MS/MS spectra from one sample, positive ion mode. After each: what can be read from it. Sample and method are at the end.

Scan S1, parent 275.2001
[55.0547:5] (C4H7+); [67.0546:5] (C5H7+); [69.0702:5] (C5H9+); [79.0549:3] (C6H7+);
[81.0701:10] (C6H9+); [91.0543:12] (C7H7+); [93.0700:12] (C7H9+); [95.0856:12] (C7H11+);
[105.0701:23] (C8H9+); [107.0493:3] (C7H7O+); [107.0855:6] (C8H11+); [109.0655:3] (C7H9O+);
[117.0694:3] (C9H9+); [119.0856:19] (C9H11+); [121.0646:3] (C8H9O+); [121.1013:4] (C9H13+);
[131.0854:9] (C10H11+); [133.1012:26] (C10H13+); [145.1012:10] (C11H13+); [147.1166:18] (C11H15+);
[149.0957:4] (C10H13O+); [159.1171:11] (C12H15+); [161.1326:4] (C12H17+); [163.1115:3] (C11H15O+);
[173.1321:4] (C13H17+); [197.1346:3]; [257.1899:14] (C18H25O+ (loss of H2O)); [275.2004:100] (precursor)
ID: Ion formula C18H27O2+; adduct and structure open. Class: Fatty Acyls. Estimated probability 1.00. Eluted at 4.1 min.

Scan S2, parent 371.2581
[81.0701:5] (C6H9+); [95.0854:7] (C7H11+); [101.0596:7] (C5H9O2+); [105.0699:6] (C8H9+);
[107.0855:8] (C8H11+); [119.0856:6] (C9H11+); [123.0805:5] (C8H11O+); [131.0857:4] (C10H11+);
[133.1012:6] (C10H13+); [145.1012:11] (C11H13+); [147.1164:5] (C11H15+); [157.1013:7] (C12H13+);
[159.1169:12] (C12H15+); [171.1168:6] (C13H15+); [185.1325:7] (C14H17+); [197.1323:8] (C15H17+);
[199.1480:7] (C15H19+); [211.1481:7] (C16H19+); [225.1637:6] (C17H21+); [227.1436:5] (C16H19O+);
[227.1790:6] (C17H23+); [229.1588:5] (C16H21O+); [245.1535:4] (C16H21O2+); [259.1692:6] (C17H23O2+);
[335.2367:15] (C24H31O+ (loss of 2 H2O)); [353.2475:45] (C24H33O2+ (loss of H2O)); [354.2508:4]; [371.2581:100] (precursor)
ID: Ion formula C24H35O3+; adduct and structure open. Class: Steroids and steroid derivatives. Possibly formed in the source. Estimated probability 1.00. Eluted at 4.2 min.

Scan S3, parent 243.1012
[105.0699:12] (C8H9+); [107.0491:52] (C7H7O+ hydroxybenzyl); [123.0440:70] (C7H7O2+); [124.0473:2];
[133.0647:100] (C9H9O+); [149.0594:5] (C9H9O2+ (piece *C1COc2cc(O)ccc2C1)); [173.1330:6]; [183.1156:4];
[243.1021:8] (precursor)
ID: [M+H]+ of Equol (C15H14O3); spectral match. c12cc(O)ccc1CC(c1ccc(O)cc1)CO2. Compound class: Phenylpropanoids and polyketides > Isoflavonoids. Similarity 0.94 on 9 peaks. Eluted at 4.2 min.

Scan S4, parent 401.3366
[55.0548:4] (C4H7+); [67.0547:5] (C5H7+); [69.0701:3] (C5H9+); [70.0654:4] (C4H8N+);
[72.0811:63] (C4H10N+); [73.0650:9] (C4H9O+); [81.0699:6] (C6H9+); [93.0698:4] (C7H9+);
[95.0855:10] (C7H11+); [98.0601:6] (C5H8NO+); [107.0854:3] (C8H11+); [109.1012:8] (C8H13+);
[119.0854:3] (C9H11+); [121.1011:3] (C9H13+); [133.1011:3]; [161.1321:2];
[231.2115:2]; [242.1749:4] (C13H24NO3+); [249.2213:2]; [259.2014:2];
[267.2327:6] (C17H31O2+); [348.2897:12] (C22H38NO2+ (loss of 2 H2O + NH3)); [365.3168:13] (C22H41N2O2+ (loss of 2 H2O)); [366.2995:24] (C22H40NO3+ (loss of H2O + NH3));
[367.3045:2]; [383.3273:23] (C22H43N2O3+ (loss of H2O)); [384.3088:7]; [401.3373:100] (precursor)
ID: Likely formula C22H44N2O4 ([M+H]+, ion C22H45N2O4+). Estimated probability 0.97. Eluted at 4.2 min.

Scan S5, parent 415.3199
[67.0545:13] (C5H7+); [81.0701:26] (C6H9+); [93.0698:13] (C7H9+); [95.0856:27] (C7H11+);
[97.0650:6] (C6H9O+); [107.0853:11] (C8H11+); [109.1010:31] (C8H13+); [119.0853:14] (C9H11+);
[121.1012:8] (C9H13+); [123.0804:10] (C8H11O+); [133.1014:31] (C10H13+); [135.1169:8] (C10H15+);
[145.1015:12] (C11H13+); [147.1169:14] (C11H15+); [149.1325:9] (C11H17+); [159.1168:23] (C12H15+);
[161.1328:8] (C12H17+); [171.1161:8] (C13H15+); [198.0870:66]; [198.7793:7];
[199.1476:8] (C15H19+); [219.1744:100] (C15H23O+); [229.1582:6] (C16H21O+); [243.1749:8] (C17H23O+);
[271.2058:8] (C19H27O+); [305.2462:7] (C20H33O2+); [397.3106:30] (C27H41O2+ (loss of H2O)); [415.3204:50] (precursor)
ID: Ion formula C27H43O3+; adduct and structure open. Estimated probability 1.00. Eluted at 4.2 min.

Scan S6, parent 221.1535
[67.0546:6] (C5H7+); [79.0544:12] (C6H7+); [81.0700:45] (C6H9+); [83.0492:8] (C5H7O+);
[91.0542:7] (C7H7+); [93.0699:23] (C7H9+); [95.0855:26] (C7H11+); [105.0699:32] (C8H9+);
[107.0855:33] (C8H11+); [109.0648:58] (C7H9O+); [111.0805:10] (C7H11O+); [119.0855:27] (C9H11+);
[121.1011:10] (C9H13+); [123.0804:21] (C8H11O+ (loss of C6H10O)); [133.1011:20] (C10H13+ (loss of C4H8O2)); [137.0960:6] (C9H13O+ (loss of C5H8O));
[143.0855:21] (C11H11+ (loss of C3H10O2)); [145.1014:6] (C11H13+ (loss of C3H8O2)); [147.1169:12] (C11H15+ (loss of C3H6O2)); [157.1013:8] (C12H13+ (loss of C2H8O2));
[159.1168:15] (C12H15+ (loss of C2H6O2)); [161.0967:5] (C11H13O+ (loss of C3H8O)); [161.1325:56] (C12H17+ (loss of C2H4O2)); [175.1481:47] (C13H19+ (loss of CH2O2));
[177.1272:6] (C12H17O+ (loss of C2H4O)); [185.1325:100] (C14H17+ (loss of 2 H2O)); [203.1431:59] (C14H19O+ (loss of H2O)); [221.1537:98] (precursor)
ID: Ion formula C14H21O2+; adduct and structure open. Estimated probability 0.99. Eluted at 4.2 min.

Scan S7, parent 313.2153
[81.0700:9] (C6H9+); [85.0648:7] (C5H9O+); [91.0542:5] (C7H7+); [93.0698:5] (C7H9+);
[95.0855:10] (C7H11+); [105.0700:8] (C8H9+); [107.0853:8] (C8H11+); [119.0855:85] (C9H11+);
[121.1010:6] (C9H13+); [131.0854:6] (C10H11+); [133.1012:92] (C10H13+); [143.0859:8] (C11H11+);
[145.1012:16] (C11H13+); [147.1169:6] (C11H15+); [149.0957:5] (C10H13O+); [156.0932:5];
[157.1012:27] (C12H13+); [159.1167:25] (C12H15+); [171.1167:55] (C13H15+); [173.1326:12] (C13H17+);
[183.1170:9] (C14H15+); [185.1325:21] (C14H17+); [197.1322:5] (C15H17+); [199.1483:17] (C15H19+);
[213.1637:6] (C16H21+); [277.1936:6]; [295.2053:6] (C21H27O+ (loss of H2O)); [313.2155:100] (precursor)
ID: Best ion formula, uncertain: C21H29O2+. Estimated probability 0.81. Eluted at 4.2 min.

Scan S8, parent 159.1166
[67.0546:2] (C5H7+ (loss of C7H8)); [79.0545:1]; [81.0700:1]; [91.0542:2] (C7H7+ (loss of C5H8));
[93.0698:1]; [105.0699:6] (C8H9+ (loss of C4H6)); [115.0544:1]; [117.0699:11] (C9H9+ (loss of C3H6));
[119.0854:4] (C9H11+ (loss of C3H4)); [129.0698:3] (C10H9+ (loss of C2H6)); [130.0781:2] (C10H10+•); [131.0855:19] (C10H11+ (loss of C2H4));
[132.0887:1]; [143.0850:1] (C11H11+ (loss of CH4)); [144.0934:12] (C11H12+•); [157.1013:2];
[159.1169:100] (precursor)
ID: Ion formula C12H15+; adduct and structure open. Estimated probability 1.00. Eluted at 4.2 min.

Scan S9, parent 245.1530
[55.0547:21] (C4H7+); [79.0544:5] (C6H7+); [83.0492:7] (C5H7O+); [93.0698:7] (C7H9+);
[101.0598:20] (C5H9O2+); [105.0700:4] (C8H9+); [119.0855:20] (C9H11+); [129.0692:4];
[131.0854:11] (C10H11+); [143.0855:15] (C11H11+); [144.0933:6]; [145.1012:96] (C11H13+);
[146.1041:4]; [157.1013:62] (C12H13+ (loss of C4H8O2)); [159.1170:7] (C12H15+ (loss of C4H6O2)); [169.1010:6] (C13H13+ (loss of C3H8O2));
[170.1091:6]; [171.1167:23] (C13H15+ (loss of C3H6O2)); [173.1326:4] (C13H17+ (loss of C3H4O2)); [183.1168:40] (C14H15+ (loss of C2H6O2));
[184.1215:2]; [185.0970:12] (C13H13O+ (loss of C3H8O)); [185.1325:100] (C14H17+ (loss of C2H4O2)); [186.1365:5];
[199.1481:42] (C15H19+ (loss of CH2O2)); [209.1325:27] (C16H17+ (loss of 2 H2O)); [227.1434:34] (C16H19O+ (loss of H2O)); [245.1535:31] (precursor)
ID: Ion formula C16H21O2+; adduct and structure open. Estimated probability 0.99. Eluted at 4.2 min.

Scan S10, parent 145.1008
[67.0545:1]; [91.0542:4] (C7H7+ (loss of C4H6)); [103.0544:1] (C8H7+ (loss of C3H6)); [105.0699:12] (C8H9+ (loss of C3H4));
[115.0540:1] (C9H7+ (loss of C2H6)); [117.0698:15] (C9H9+ (loss of C2H4)); [121.9661:1]; [122.0191:3];
[128.0621:1]; [129.0701:3] (C10H9+ (loss of CH4)); [130.0779:9] (C10H10+•); [143.0856:4];
[145.1012:100] (precursor)
ID: Ion formula C11H13+; adduct and structure open. Estimated probability 1.00. Eluted at 4.2 min.

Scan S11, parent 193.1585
[58.0655:7]; [67.0545:6] (C5H7+); [79.0545:7] (C6H7+); [81.0700:19] (C6H9+);
[83.0495:5] (C5H7O+); [91.0543:12] (C7H7+); [93.0701:15] (C7H9+); [95.0854:23] (C7H11+ (loss of C6H10O));
[97.0646:7] (C6H9O+ (loss of C7H12)); [99.0440:9]; [105.0700:32] (C8H9+ (loss of C5H12O)); [107.0855:20] (C8H11+ (loss of C5H10O));
[109.0647:9] (C7H9O+ (loss of C6H12)); [109.1014:11] (C8H13+ (loss of C5H8O)); [119.0857:32] (C9H11+ (loss of C4H10O)); [121.1011:23] (C9H13+ (loss of C4H8O));
[123.0804:29] (C8H11O+ (loss of C5H10)); [133.0649:9]; [133.1011:75] (C10H13+ (loss of C3H8O)); [135.0439:25];
[135.1167:19] (C10H15+ (loss of C3H6O)); [137.0960:25] (C9H13O+ (loss of C4H8)); [147.1168:45] (C11H15+ (loss of C2H6O)); [149.1326:10] (C11H17+ (loss of C2H4O));
[151.1117:9] (C10H15O+ (loss of C3H6)); [175.1121:16]; [175.1481:60] (C13H19+ (loss of H2O)); [193.1586:100] (precursor)
ID: Ion formula C13H21O+; adduct and structure open. Estimated probability 0.99. Eluted at 4.2 min.

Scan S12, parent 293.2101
[55.0547:10] (C4H7+); [67.0546:34] (C5H7+); [69.0702:17] (C5H9+); [71.0494:11] (C4H7O+);
[79.0544:22] (C6H7+); [81.0700:57] (C6H9+); [83.0856:13] (C6H11+); [91.0542:13] (C7H7+);
[93.0699:31] (C7H9+); [95.0855:44] (C7H11+); [97.1011:11] (C7H13+); [105.0699:10] (C8H9+);
[107.0855:24] (C8H11+); [109.1012:31] (C8H13+); [119.0854:12] (C9H11+); [121.1012:35] (C9H13+);
[123.1166:10] (C9H15+); [131.0854:12] (C10H11+); [133.1012:20] (C10H13+); [135.1167:14] (C10H15+);
[145.1012:11] (C11H13+); [147.1168:16] (C11H15+); [149.0961:10] (C10H13O+); [153.0910:11] (C9H13O2+);
[167.1067:12] (C10H15O2+); [247.2055:10] (C17H27O+ (loss of CH2O2)); [275.2002:26] (C18H27O2+ (loss of H2O)); [293.2104:100] (precursor)
ID: Ion formula C18H29O3+; adduct and structure open. Class: Fatty Acyls. Estimated probability 1.00. Eluted at 4.3 min.

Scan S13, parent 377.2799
[67.0546:20] (C5H7+); [70.0654:10] (C4H8N+); [72.0811:80] (C4H10N+); [79.0544:18] (C6H7+);
[81.0700:14] (C6H9+); [93.0699:22] (C7H9+); [95.0857:13] (C7H11+); [107.0855:14] (C8H11+);
[109.1012:13] (C8H13+); [121.1011:23] (C9H13+); [147.0803:12] (C10H11O+); [151.0756:9] (C9H11O2+);
[161.0962:8] (C11H13O+); [163.0753:8] (C10H11O2+); [175.0755:10] (C11H11O2+); [183.1170:8] (C14H15+);
[187.1116:9] (C13H15O+); [201.0908:10] (C13H13O2+); [215.1070:9]; [225.1637:12];
[243.1732:15] (C17H23O+); [253.1581:11]; [271.1689:17]; [288.1956:12] (C18H26NO2+ (loss of C4H11NO));
[342.2429:45] (C22H32NO2+ (loss of H2O + NH3)); [359.2694:100] (C22H35N2O2+ (loss of H2O)); [360.2723:9]; [377.2801:33] (precursor)
ID: Likely formula C22H36N2O3 ([M+H]+, ion C22H37N2O3+). Estimated probability 0.95. Eluted at 4.3 min.

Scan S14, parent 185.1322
[55.0547:2] (C4H7+); [69.0702:2] (C5H9+); [79.0547:1]; [81.0699:1];
[86.0965:2]; [87.0999:2]; [93.0698:5] (C7H9+ (loss of C7H8)); [97.1012:1];
[105.0700:1]; [121.1011:1]; [125.0960:2]; [127.9609:1];
[128.0616:2]; [129.0698:6] (C10H9+ (loss of C4H8)); [142.0778:4] (C11H10+•); [143.0855:18] (C11H11+ (loss of C3H6));
[156.0933:6] (C12H12+•); [157.1014:37] (C12H13+ (loss of C2H4)); [170.1092:13] (C13H14+•); [185.1325:100] (precursor)
ID: Ion formula C14H17+; adduct and structure open. Estimated probability 1.00. Eluted at 4.3 min.
Candidates, with the chance of each: Chamazulene, CCc1ccc(C)c2ccc(C)c-2c1 as [M+H]+, p=0.30; CC1=CC2=C(C)C3(CC3)C(C)C(O)C2=C1 as [M+H-H2O]+, p=0.04; none of these, p=0.66

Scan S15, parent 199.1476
[55.0547:1] (C4H7+); [57.0702:1]; [69.0702:1] (C5H9+); [74.0967:12];
[79.0542:1]; [81.0701:2] (C6H9+); [82.8692:1]; [83.0858:1] (C6H11+);
[93.0701:1]; [95.0855:1] (C7H11+); [100.0756:2]; [105.0698:5] (C8H9+ (loss of C7H10));
[107.0855:1] (C8H11+ (loss of C7H8)); [119.0856:1] (C9H11+ (loss of C6H8)); [129.0699:2] (C10H9+ (loss of C5H10)); [131.0856:2] (C10H11+ (loss of C5H8));
[143.0856:14] (C11H11+ (loss of C4H8)); [146.0022:1]; [157.1013:29] (C12H13+ (loss of C3H6)); [158.1071:1];
[171.1165:11] (C13H15+ (loss of C2H4)); [184.1249:2]; [199.1481:100] (precursor)
ID: Ion formula C15H19+; adduct and structure open. Estimated probability 1.00. Eluted at 4.3 min.

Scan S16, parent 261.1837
[55.0549:9] (C4H7+); [67.0545:6] (C5H7+); [81.0700:20] (C6H9+); [83.0488:5] (C5H7O+);
[91.0544:5] (C7H7+); [93.0699:11] (C7H9+); [95.0855:23] (C7H11+); [101.0599:8] (C5H9O2+);
[105.0699:30] (C8H9+); [107.0857:23] (C8H11+); [119.0856:23] (C9H11+); [121.1012:11] (C9H13+);
[123.0806:6] (C8H11O+); [131.0860:6] (C10H11+); [133.1014:31] (C10H13+); [135.1165:5] (C10H15+);
[145.1013:18] (C11H13+); [147.1169:26] (C11H15+); [159.1165:19] (C12H15+); [160.1246:9] (C12H16+•);
[161.1331:10] (C12H17+); [183.1165:18] (C14H15+ (loss of C3H10O2)); [187.1490:19] (C14H19+ (loss of C3H6O2)); [201.1636:23] (C15H21+ (loss of C2H4O2));
[214.0659:5]; [225.1642:25] (C17H21+ (loss of 2 H2O)); [243.1742:8] (C17H23O+ (loss of H2O)); [261.1852:100] (precursor)
ID: Ion formula C17H25O2+; adduct and structure open. Estimated probability 1.00. Eluted at 4.3 min.

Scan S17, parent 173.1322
[55.0552:1]; [67.0546:6] (C5H7+); [70.0653:1]; [81.0701:2] (C6H9+ (loss of C7H8));
[91.0544:6] (C7H7+ (loss of C6H10)); [95.0858:2]; [98.9844:5]; [105.0699:5] (C8H9+ (loss of C5H8));
[109.1013:2] (C8H13+ (loss of C5H4)); [111.9455:1]; [117.0701:10] (C9H9+ (loss of C4H8)); [119.0855:2] (C9H11+ (loss of C4H6));
[129.0698:5] (C10H9+ (loss of C3H8)); [131.0491:2]; [131.0855:46] (C10H11+ (loss of C3H6)); [144.0934:2];
[145.0648:5]; [145.1012:26] (C11H13+ (loss of C2H4)); [151.1478:1]; [155.0856:5];
[158.1093:4]; [173.1326:100] (precursor)
ID: Ion formula C13H17+; adduct and structure open. Estimated probability 1.00. Eluted at 4.3 min.
Candidates, with the chance of each: 1,1,6-Trimethyl-1,2-dihydronaphthalene, Cc1ccc2c(c1)C=CCC2(C)C as [M+H]+, p=0.19; 4,6,7-trimethyl-1,2,3,4-tetrahydronaphthalen-1-ol, Cc1cc2c(cc1C)C(O)CCC2C as [M+H-H2O]+, p=0.09; 2,2,4,7-tetramethyl-1,3-dihydroinden-1-ol, Cc1ccc(C)c2c1CC(C)(C)C2O as [M+H-H2O]+, p=0.05; none of these, p=0.67

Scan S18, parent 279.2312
[55.0547:10] (C4H7+); [67.0545:59] (C5H7+); [69.0702:25] (C5H9+); [71.0494:7] (C4H7O+);
[79.0544:15] (C6H7+); [81.0700:91] (C6H9+); [83.0856:14] (C6H11+); [93.0699:27] (C7H9+);
[95.0855:87] (C7H11+); [97.1012:10] (C7H13+); [105.0698:9] (C8H9+); [107.0855:24] (C8H11+);
[109.1012:52] (C8H13+); [119.0855:11] (C9H11+); [121.1011:27] (C9H13+); [123.1167:28] (C9H15+);
[131.0855:9] (C10H11+); [133.1011:12] (C10H13+); [135.1167:25] (C10H15+); [137.1324:13] (C10H17+);
[145.1012:8] (C11H13+); [147.1168:14] (C11H15+); [149.1324:13] (C11H17+); [161.1324:13] (C12H17+);
[173.1323:10]; [243.2107:13] (C18H27+ (loss of 2 H2O)); [261.2210:34] (C18H29O+ (loss of H2O)); [279.2316:100] (precursor)
ID: Ion formula C18H31O2+; adduct and structure open. Class: Fatty Acyls. Estimated probability 1.00. Eluted at 4.3 min.

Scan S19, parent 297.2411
[55.0547:12] (C4H7+); [67.0546:55] (C5H7+); [69.0702:33] (C5H9+); [79.0544:20] (C6H7+);
[81.0701:86] (C6H9+); [83.0857:18] (C6H11+); [85.0648:11] (C5H9O+); [93.0699:26] (C7H9+);
[95.0855:91] (C7H11+); [97.0650:10] (C6H9O+); [97.1012:19] (C7H13+); [107.0855:24] (C8H11+);
[109.1012:57] (C8H13+); [119.0856:10] (C9H11+); [121.1012:35] (C9H13+); [123.1168:27] (C9H15+);
[131.0857:11] (C10H11+); [133.1013:11] (C10H13+); [135.1168:27] (C10H15+); [137.1326:13] (C10H17+);
[139.1119:11] (C9H15O+); [147.1168:12] (C11H15+); [149.1327:13] (C11H17+); [161.1327:15] (C12H17+);
[173.1331:10]; [243.2109:16] (C18H27+ (loss of 3 H2O)); [261.2211:39] (C18H29O+ (loss of 2 H2O)); [279.2318:100] (C18H31O2+ (loss of H2O))
ID: Ion formula C18H33O3+; adduct and structure open. Estimated probability 1.00. Eluted at 4.3 min.

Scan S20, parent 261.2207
[55.0547:5] (C4H7+); [67.0546:14] (C5H7+); [69.0703:6] (C5H9+); [79.0544:12] (C6H7+);
[81.0700:22] (C6H9+); [83.0856:4] (C6H11+); [91.0542:9] (C7H7+); [93.0699:22] (C7H9+);
[95.0855:25] (C7H11+); [105.0699:11] (C8H9+); [107.0855:21] (C8H11+); [109.1012:12] (C8H13+);
[119.0856:12] (C9H11+); [121.1011:29] (C9H13+); [131.0856:11] (C10H11+); [133.1011:15] (C10H13+);
[135.1167:21] (C10H15+); [145.1012:9] (C11H13+); [147.1169:15] (C11H15+); [149.1325:11] (C11H17+);
[159.1168:7] (C12H15+); [161.1324:15] (C12H17+); [173.1325:8] (C13H17+ (loss of C5H12O)); [175.1483:5] (C13H19+ (loss of C5H10O));
[187.1478:6] (C14H19+ (loss of C4H10O)); [201.1638:5] (C15H21+ (loss of C3H8O)); [243.2107:21] (C18H27+ (loss of H2O)); [261.2211:100] (precursor)
ID: Ion formula C18H29O+; adduct and structure open. Class: Fatty Acyls. Estimated probability 1.00. Eluted at 4.3 min.

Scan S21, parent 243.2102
[67.0547:4] (C5H7+); [69.0702:2] (C5H9+); [81.0701:8] (C6H9+); [91.0542:5] (C7H7+);
[93.0698:5] (C7H9+); [95.0857:11] (C7H11+); [105.0698:8] (C8H9+); [107.0855:7] (C8H11+);
[109.1011:8] (C8H13+); [117.0700:2] (C9H9+); [119.0857:9] (C9H11+); [121.1012:12] (C9H13+);
[123.1167:4] (C9H15+); [131.0857:10] (C10H11+); [133.1012:14] (C10H13+); [135.1166:10] (C10H15+);
[145.1013:14] (C11H13+ (loss of C7H14)); [147.1169:20] (C11H15+ (loss of C7H12)); [149.1326:2] (C11H17+ (loss of C7H10)); [159.1169:13] (C12H15+ (loss of C6H12));
[161.1325:24] (C12H17+ (loss of C6H10)); [173.1324:16] (C13H17+ (loss of C5H10)); [175.1480:4] (C13H19+ (loss of C5H8)); [187.1483:12] (C14H19+ (loss of C4H8));
[197.1328:2]; [201.1638:4] (C15H21+ (loss of C3H6)); [225.1633:6]; [243.2107:100] (precursor)
ID: Ion formula C18H27+; adduct and structure open. Estimated probability 1.00. Eluted at 4.4 min.

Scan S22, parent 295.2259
[55.0184:23] (C3H3O+); [55.0548:21] (C4H7+); [67.0545:47] (C5H7+); [69.0701:29] (C5H9+);
[71.0859:23] (C5H11+); [79.0544:28] (C6H7+); [81.0701:49] (C6H9+); [83.0857:24] (C6H11+);
[91.0544:21] (C7H7+); [93.0698:44] (C7H9+); [95.0854:59] (C7H11+); [97.0648:19] (C6H9O+);
[97.1011:19] (C7H13+); [105.0698:20] (C8H9+); [107.0855:29] (C8H11+); [109.1012:30] (C8H13+);
[111.0802:42] (C7H11O+); [119.0856:23] (C9H11+); [121.1012:32] (C9H13+); [123.0804:24] (C8H11O+);
[133.1008:22] (C10H13+); [135.1166:29] (C10H15+); [137.0958:26] (C9H13O+); [147.1170:21] (C11H15+);
[151.1121:31] (C10H15O+); [165.1275:27] (C11H17O+); [277.2162:100] (C18H29O2+ (loss of H2O)); [295.2267:73] (precursor)
ID: Ion formula C18H31O3+; adduct and structure open. Estimated probability 1.00. Eluted at 4.4 min.

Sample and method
Organism: Mus musculus
Instrument: Q Exactive
Strain: C57BL/6N
Treatment: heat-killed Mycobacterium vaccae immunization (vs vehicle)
Social defeat: SHC
Setting: normal light:dark cycle
Latitude and longitude as deposited: 40.10 N, 107.25 W
Time: day 62
Method: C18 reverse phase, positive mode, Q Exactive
Material: feces
Dataset: ONR Primary - Stool
